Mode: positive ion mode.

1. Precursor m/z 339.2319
(171.1168, 18) C13H15+ loss of C10H16O2
(195.1164, 20) C15H15+ loss of C8H16O2
(213.1276, 18) C15H17O+ loss of C8H14O
(231.1376, 21) C15H19O2+ loss of C8H12
(239.1431, 30) C17H19O+ loss of C6H12O
(257.1534, 100) C17H21O2+ loss of C6H10
(271.1696, 16) C18H23O2+ loss of C5H8
(283.1689, 22) C19H23O2+ loss of C4H8
(321.2213, 51) C23H29O+ loss of H2O
(339.2315, 73) precursor
Interpretation: Best ion formula, uncertain: C23H31O2+. Confidence 0.81. Elutes at 4.3 min.

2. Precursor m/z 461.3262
(69.0702, 18) C5H9+
(81.0700, 14) C6H9+
(83.0856, 12) C6H11+
(95.0855, 17) C7H11+
(109.1013, 14) C8H13+
(151.0753, 23) C9H11O2+
(167.0703, 100) C9H11O3+
(207.1019, 12) C12H15O3+
(415.3213, 19) C27H43O3+ loss of CH2O2
(443.3153, 26) C28H43O4+ loss of H2O
Interpretation: Composition C28H45O5+; not identified further. Confidence 0.99. Elutes at 7.9 min.

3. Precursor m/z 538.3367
(102.0549, 19) C4H8NO2+
(130.0495, 38) C5H8NO3+
(148.0605, 100) C5H10NO4+ from *NC(CCC(=O)O)C(=O)O
(209.1323, 33) C16H17+
(213.1635, 15) C16H21+
(227.1428, 17) C16H19O+
(230.1025, 16) C10H16NO5+ from *C(C)CCC(=O)NC(CCC(=O)O)C(=O)O
(319.2423, 42)
(337.2520, 76)
(484.3044, 83) C29H42NO5+ loss of 3 H2O
Interpretation: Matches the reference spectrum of Glu-CA. Formula C29H47NO8, ion [M+H]+, structure CC(CCC(=O)NC(CCC(=O)O)C(=O)O)C1CCC2C3C(O)CC4CC(O)CCC4(C)C3CC(O)C12C. Elutes at 4.5 min.

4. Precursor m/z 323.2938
(57.0703, 100) C4H9+
(69.0701, 75) C5H9+
(71.0857, 80) C5H11+
(83.0855, 77) C6H11+
(85.1012, 72) C6H13+
(95.0856, 55) C7H11+
(97.1011, 78) C7H13+
(111.1166, 50) C8H15+
(161.1328, 51) C12H17+ loss of C9H22O2
(179.1425, 56) C12H19O+ loss of C9H20O
Interpretation: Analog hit: FA 18:2 | [M+H]+ | delta +42.0470 | +C3H6. Likely C21H38O2, observed as [M+H]+. Likely change: C3H6 more (longer chain). Treat the relationship as a lead only. Elutes at 7.0 min.

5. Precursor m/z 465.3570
(81.0700, 11) C6H9+
(95.0855, 12) C7H11+
(109.1010, 7) C8H13+
(123.1168, 8) C9H15+
(149.0961, 40) C10H13O+
(151.0753, 100) C9H11O2+
(177.0910, 44) C11H13O2+
(191.1066, 63) C12H15O2+
(205.1222, 33) C13H17O2+
(430.3433, 7)
Interpretation: Likely formula C28H48O5 ([M+H]+, ion C28H49O5+). Likely class: Prenol lipids. Confidence 0.91. Elutes at 6.7 min.
Ranked candidates for C28H48O5 [M+H]+: Cc1c(O)cc2c(c1C)OC(C)(CCCC(C)CCCC(C)(O)CCC(O)C(C)(C)O)CC2 (in silico) (0.13); Cc1cc(O)c(C)c(CCC(C)(O)CCCC(C)CCCC(C)CCCC(C)C(=O)O)c1O (in silico) (0.03); other (0.84)

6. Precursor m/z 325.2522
(105.0696, 8) C8H9+
(145.1009, 22) C11H13+ loss of C12H20O
(147.1168, 56) C11H15+ loss of C12H18O
(161.1321, 8) C12H17+ loss of C11H16O
(165.1274, 8) C11H17O+ loss of C12H16
(199.1488, 9) C15H19+ loss of C8H14O
(213.1632, 8) C16H21+ loss of C7H12O
(215.1801, 9) C16H23+ loss of C7H10O
(307.2408, 20) C23H31+ loss of H2O
(325.2513, 100) precursor
Interpretation: Composition C23H33O+; not identified further. Confidence 0.99. Elutes at 5.5 min.

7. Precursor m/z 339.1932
(67.0547, 5) C5H7+
(109.1011, 9) C8H13+
(150.0213, 6)
(170.8995, 5)
(210.7747, 6)
(321.1822, 100) C20H26NaO2+ loss of H2O
(322.1872, 23)
(339.1924, 31) precursor
Interpretation: Likely formula C20H28O3 ([M+Na]+, ion C20H28NaO3+). Confidence 0.95. Elutes at 5.9 min.

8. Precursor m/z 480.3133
(75.0265, 100) C3H7S+
(92.0527, 27) C3H10NS+
(107.0852, 11) C8H11+
(133.1009, 10) C10H13+
(147.1167, 15) C11H15+
(213.1632, 13) C16H21+
(325.2525, 19)
(353.2473, 34) C24H33O2+ loss of C3H13NO2S
(371.2574, 19)
(480.3118, 88) precursor
Interpretation: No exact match. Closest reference: a known compound, CSCCNC1CCC2(C)C(C1)CC(O)C1C2CC(O)C2(C)C(C(C)CCC(=O)O)CCC12 ([M+H]+ 482.3299), shifted by -2.0157 (-H2). That gives C27H45NO4S ([M+H]+). The formula is firmer than the structure. Elutes at 4.5 min.

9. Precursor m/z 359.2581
(159.1168, 11) C12H15+
(171.1168, 15) C13H15+ loss of C10H20O3
(199.1480, 11) C15H19+ loss of C8H16O3
(213.1277, 14) C15H17O+ loss of C8H18O2
(213.1631, 11) C16H21+ loss of C7H14O3
(281.2257, 10) C21H29+ loss of C2H6O3
(323.2367, 16) C23H31O+ loss of 2 H2O
(341.2476, 100) C23H33O2+ loss of H2O
(342.2502, 12)
(359.2585, 10) precursor
Interpretation: [M+H-2H2O]+ of C23H38O5; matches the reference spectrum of CC(CC(=O)O)C1CCC2C3C(O)CC4CC(O)CCC4(C)C3CC(O)C12C. Elutes at 4.6 min.

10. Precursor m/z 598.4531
(57.0704, 17) C4H9+
(59.0497, 24) C3H7O+
(64.9778, 9)
(71.0858, 49) C5H11+
(73.0287, 100) C3H5O2+
(85.1012, 16) C6H13+
(89.0598, 87) C4H9O2+
(117.0908, 14) C6H13O2+
(133.0859, 28) C6H13O3+
(200.9520, 27)
Interpretation: Likely formula C30H60O10 ([M+NH4]+, ion C30H64NO10+). Likely class: Carboxylic acids and derivatives. Confidence 0.94. Elutes at 7.8 min.
Ranked candidates for C30H60O10 [M+NH4]+: CCCCCCCCCCCCCOCCOCCOCCOCCOCCOCCOCCOCCOC=O (in silico) (0.18); CCCCCCCCCCCCCOCCOCCOCCOCCOCCOCCOCCOCCC(=O)O (0.04); other (0.78)

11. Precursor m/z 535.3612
(100.8810, 5)
(159.1165, 8) C12H15+
(273.0903, 5)
(355.2638, 23) C24H35O2+ loss of C7H16O5
(373.2740, 8) C24H37O3+ loss of C7H14O4
(517.3503, 10) C31H49O6+ loss of H2O
(535.3616, 100) precursor
Interpretation: Ion C31H51O7+; neutral C31H50O7, RDBE 7; structure open. Elutes at 5.6 min.

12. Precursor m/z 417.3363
(81.0700, 24) C6H9+
(97.0647, 100) C6H9O+
(107.0854, 10) C8H11+
(109.0649, 95) C7H9O+
(109.1010, 23) C8H13+
(137.0598, 11)
(149.1322, 10) C11H17+
(381.3141, 11)
(399.3266, 21)
(417.3388, 63) precursor
Interpretation: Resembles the [M+H]+ spectrum of testosterone 4-methylvalerate (CC(C)CCC(=O)OC1CCC2C3CCC4=CC(=O)CCC4(C)C3CCC12C, m/z 387.2894); the precursor differs by +C2H6. So [M+H]+ of C27H44O3. Treat the relationship as a lead only. Elutes at 6.5 min.

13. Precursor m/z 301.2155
(67.0545, 11) C5H7+
(81.0701, 10) C6H9+
(109.1012, 41) C8H13+ loss of C12H16O2
(123.1167, 36) C9H15+ loss of C11H14O2
(133.1012, 11) C10H13+ loss of C10H16O2
(147.1167, 21) C11H15+ loss of C9H14O2
(173.1328, 11) C13H17+ loss of C7H12O2
(199.1486, 21) C15H19+ loss of C5H10O2
(255.2109, 31) C19H27+ loss of CH2O2
(301.2150, 100) precursor
Interpretation: Composition C20H29O2+; not identified further. Confidence 1.00. Elutes at 5.1 min.

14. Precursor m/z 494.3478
(74.0602, 24)
(81.0698, 14) C6H9+
(95.0854, 13) C7H11+
(102.0549, 31) C4H8NO2+
(120.0655, 100) C4H10NO3+
(149.0959, 11)
(211.1481, 11) C16H19+
(321.2573, 20)
(339.2682, 33)
(458.3265, 57) C28H44NO4+ loss of 2 H2O
Interpretation: Formula C28H47NO6, ion [M+H]+. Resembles Thr-DCA (OC(=O)C(NC(=O)CCC(C)C1CCC2C3CCC4CC(O)CCC4(C)C3CC(O)C12C)C(C)O) but not peak for peak; possibly an isomer. The spectrum does not separate it from Thr-UDCA (CC(O)C(NC(=O)CCC(C)C1CCC2C3C(O)CC4CC(O)CCC4(C)C3CCC12C)C(=O)O). Elutes at 5.1 min.

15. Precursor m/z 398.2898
(107.0853, 5) C8H11+
(145.1011, 5) C11H13+
(159.1169, 6) C12H15+
(253.1948, 37) C19H25+ loss of C3H15NO5
(254.1994, 6)
(272.1274, 6)
(309.2213, 5) C22H29O+ loss of H11NO4
(327.2314, 100) C22H31O2+ loss of H9NO3
(328.2350, 14)
(345.2423, 37) C22H33O3+ loss of 2 H2O + NH3
Interpretation: Likely formula C22H36O5 ([M+NH4]+, ion C22H40NO5+). Confidence 0.97. Elutes at 4.5 min.
Ranked candidates for C22H36O5 [M+NH4]+: Bisnorcholic acid, CC(C(=O)O)C1CCC2C3C(O)CC4CC(O)CCC4(C)C3CC(O)C12C (0.40); Dinoravicholic acid, CC(C(=O)O)C1C(O)CC2C3C(O)CC4CC(O)CCC4(C)C3CCC21C (0.08); Dinorhyocholic acid, CC(C(=O)O)C1CCC2C3C(O)C(O)C4CC(O)CCC4(C)C3CCC12C (0.05); other (0.47)

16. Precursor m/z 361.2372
(81.0700, 16) C6H9+
(109.1010, 8) C8H13+
(169.1010, 12) C13H13+ loss of C9H20O4
(243.1376, 25) C16H19O2+ loss of C6H14O2
(251.1789, 100) C19H23+ loss of C3H10O4
(269.1888, 19) C19H25O+ loss of C3H8O3
(279.2101, 13) C21H27+ loss of CH6O4
(297.2206, 22) C21H29O+ loss of CH2O2 + H2O
(325.2151, 35) C22H29O2+ loss of 2 H2O
(343.2263, 13) C22H31O3+ loss of H2O
Interpretation: Composition C22H33O4+; not identified further. Confidence 1.00. Elutes at 4.2 min.

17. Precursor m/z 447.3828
(81.0699, 5) C6H9+
(83.0855, 3)
(95.0855, 5) C7H11+
(149.0961, 98) C10H13O+
(150.0993, 6)
(175.1117, 12) C12H15O+
(189.1273, 100) C13H17O+
(190.1313, 5)
(203.1431, 13) C14H19O+
(411.3627, 7) C29H47O+ loss of 2 H2O
Interpretation: Composition C29H51O3+; not identified further. Confidence 1.00. Elutes at 6.2 min.

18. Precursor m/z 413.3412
(81.0701, 4)
(95.0856, 3)
(109.1012, 4) C8H13+
(123.1170, 4)
(135.0804, 100) C9H11O+
(136.0839, 4)
(149.0963, 5) C10H13O+
(161.0962, 4) C11H13O+
(175.1116, 20) C12H15O+
(189.1272, 12) C13H17O+
Interpretation: Composition C28H45O2+; not identified further. Confidence 1.00. Elutes at 5.7 min.

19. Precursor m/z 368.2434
(81.0700, 17) C6H9+
(215.1800, 34) C16H23+ loss of C4H11NO5
(251.1793, 33) C19H23+ loss of CH11NO5
(281.1204, 25)
(297.1843, 84) C20H25O2+ loss of H9NO3
(304.1363, 30)
(315.1949, 100) C20H27O3+ loss of 2 H2O + NH3
(322.1460, 45)
(333.2057, 33) C20H29O4+ loss of H2O + NH3
(350.1423, 56)
Interpretation: Likely formula C20H30O5 ([M+NH4]+, ion C20H34NO5+). Confidence 0.99. Elutes at 3.5 min.

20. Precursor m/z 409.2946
(81.0699, 21) C6H9+
(95.0854, 29) C7H11+
(107.0854, 22) C8H11+
(135.1167, 20) C10H15+
(161.1324, 34) C12H17+
(255.2104, 62)
(257.2263, 92) C19H29+ loss of C5H12O5
(331.2618, 22) C22H35O2+ loss of C2H6O3
(355.2632, 100) C24H35O2+ loss of 3 H2O
(373.2731, 21) C24H37O3+ loss of 2 H2O
Interpretation: Composition C24H41O5+; not identified further. Confidence 0.92. Elutes at 5.1 min.

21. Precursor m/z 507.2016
(95.0856, 4) C7H11+
(109.1012, 4) C8H13+
(121.1013, 4) C9H13+
(147.1165, 4) C11H15+
(409.2349, 77) C24H34NaO4+ loss of H2O4S
(410.2390, 11)
(427.2457, 100) C24H36NaO5+ loss of SO3
(428.2494, 16)
(483.2265, 12)
(484.2300, 9)
Interpretation: Likely formula C24H36O8S ([M+Na]+, ion C24H36NaO8S+). Confidence 0.95. Elutes at 4.2 min.

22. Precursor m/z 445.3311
(69.0702, 12) C5H9+
(81.0700, 22) C6H9+
(95.0856, 21) C7H11+
(109.1014, 15) C8H13+
(123.1169, 12) C9H15+
(151.0755, 28) C9H11O2+
(167.0703, 100) C9H11O3+
(189.0909, 13) C12H13O2+
(427.3191, 13) C28H43O3+ loss of H2O
(445.3312, 14) precursor
Interpretation: Composition C28H45O4+; not identified further. Likely class: Prenol lipids. Confidence 0.92. Elutes at 7.1 min.

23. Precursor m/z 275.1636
(81.0700, 16) C6H9+ loss of C11H14O3
(95.0855, 69) C7H11+ loss of C10H12O3
(107.0857, 23) C8H11+ loss of C9H12O3
(109.1013, 13) C8H13+ loss of C9H10O3
(121.1012, 54) C9H13+ loss of C8H10O3
(171.1169, 40) C13H15+ loss of C4H8O3
(211.1485, 18) C16H19+ loss of CH2O2 + H2O
(229.1590, 59) C16H21O+ loss of CH2O2
(229.1946, 28)
(275.1644, 100) precursor
Interpretation: Composition C17H23O3+; not identified further. Confidence 1.00. Elutes at 3.6 min.

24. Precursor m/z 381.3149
(81.0700, 25) C6H9+
(95.0856, 26) C7H11+
(107.0853, 17) C8H11+
(109.1011, 31) C8H13+
(133.1011, 17) C10H13+
(145.1013, 30) C11H13+
(159.1175, 21) C12H15+
(161.1324, 16) C12H17+
(363.3044, 20) C27H39+ loss of H2O
(381.3146, 100) precursor
Interpretation: Composition C27H41O+; not identified further. Possibly formed in the source. Confidence 1.00. Elutes at 4.5 min.

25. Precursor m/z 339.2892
(69.0702, 31) C5H9+
(81.0700, 100) C6H9+
(83.0857, 22) C6H11+
(95.0855, 83) C7H11+
(97.1011, 26) C7H13+
(109.1011, 61) C8H13+
(123.1168, 43) C9H15+
(135.1168, 22) C10H15+
(137.1326, 24) C10H17+
(321.2797, 40) C21H37O2+ loss of H2O
Interpretation: Composition C21H39O3+; not identified further. Confidence 0.99. Elutes at 6.1 min.

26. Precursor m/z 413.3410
(69.0702, 11) C5H9+
(95.0852, 11) C7H11+
(151.0753, 100) C9H11O2+
(165.0911, 67) C10H13O2+
(177.0909, 19) C11H13O2+
(179.1068, 18) C11H15O2+
(191.1063, 29) C12H15O2+
(205.1224, 49) C13H17O2+
(219.1375, 12) C14H19O2+ loss of C14H26
(413.3400, 42) precursor
Interpretation: Composition C28H45O2+; not identified further. Confidence 0.99. Elutes at 7.7 min.

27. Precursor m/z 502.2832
(95.0856, 7) C7H11+
(126.0219, 100) C2H8NO3S+
(159.1168, 11) C12H15+
(161.1327, 9) C12H17+
(281.2255, 15)
(305.2255, 10) C23H29+ loss of C2H15NO7S
(323.2367, 29) C23H31O+ loss of C2H13NO6S
(341.2477, 12) C23H33O2+ loss of C2H11NO5S
(448.2507, 15) C25H38NO4S+ loss of 3 H2O
(466.2622, 21) C25H40NO5S+ loss of 2 H2O
Interpretation: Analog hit: taurohyocholic acid | CC(CCC(=O)NCCS(=O)(=O)O)C1CCC2C3C(O)C(O)C4CC(O)CCC4(C)C3CCC12C | [M+H]+ | delta -14.0157 | -CH2. Likely C25H43NO7S, observed as [M+H]+. The formula is firmer than the structure. Elutes at 3.4 min.

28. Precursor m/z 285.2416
(57.0703, 100) C4H9+
(69.0702, 37) C5H9+
(81.0700, 33) C6H9+
(83.0855, 35) C6H11+
(95.0855, 36) C7H11+ loss of C10H22O3
(97.1012, 40) C7H13+ loss of C10H20O3
(109.1014, 37) C8H13+ loss of C9H20O3
(127.1117, 67) C8H15O+ loss of C9H18O2
(231.2099, 23) C17H27+ loss of 3 H2O
(285.2407, 29) precursor
Interpretation: Composition C17H33O3+; not identified further. Confidence 1.00. Elutes at 6.7 min.

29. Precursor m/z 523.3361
(70.0290, 5) C3H4NO+
(87.0553, 27) C3H7N2O+
(88.0391, 24) C3H6NO2+
(121.1015, 8) C9H13+
(133.0607, 100) C4H9N2O3+
(337.2524, 13)
(452.2800, 5) C28H38NO4+ loss of H9NO3
(470.2910, 13) C28H40NO5+ loss of 2 H2O + NH3
(487.3148, 10) C28H43N2O5+ loss of 2 H2O
(523.3284, 12)
Interpretation: Likely formula C28H46N2O7 ([M+H]+, ion C28H47N2O7+). Confidence 0.96. Elutes at 3.9 min.

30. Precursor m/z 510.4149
(81.0697, 8) C6H9+
(95.0853, 7) C7H11+
(109.1012, 4) C8H13+
(149.0961, 100) C10H13O+
(151.0752, 24) C9H11O2+
(177.0906, 12) C11H13O2+
(191.1064, 32) C12H15O2+
(205.1224, 15) C13H17O2+
(411.3686, 13)
(429.3336, 16)
Interpretation: Ion C30H56NO5+; neutral C30H55NO5, RDBE 4; structure open. Elutes at 6.7 min.

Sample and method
Sample origin: Mus musculus
Acquired on: Q Exactive
Preparation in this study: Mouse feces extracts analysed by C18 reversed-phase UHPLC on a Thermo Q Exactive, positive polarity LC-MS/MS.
Medium: low-fat diet
Material: feces
Genotype: wild type
Study: SEED - Fpr1
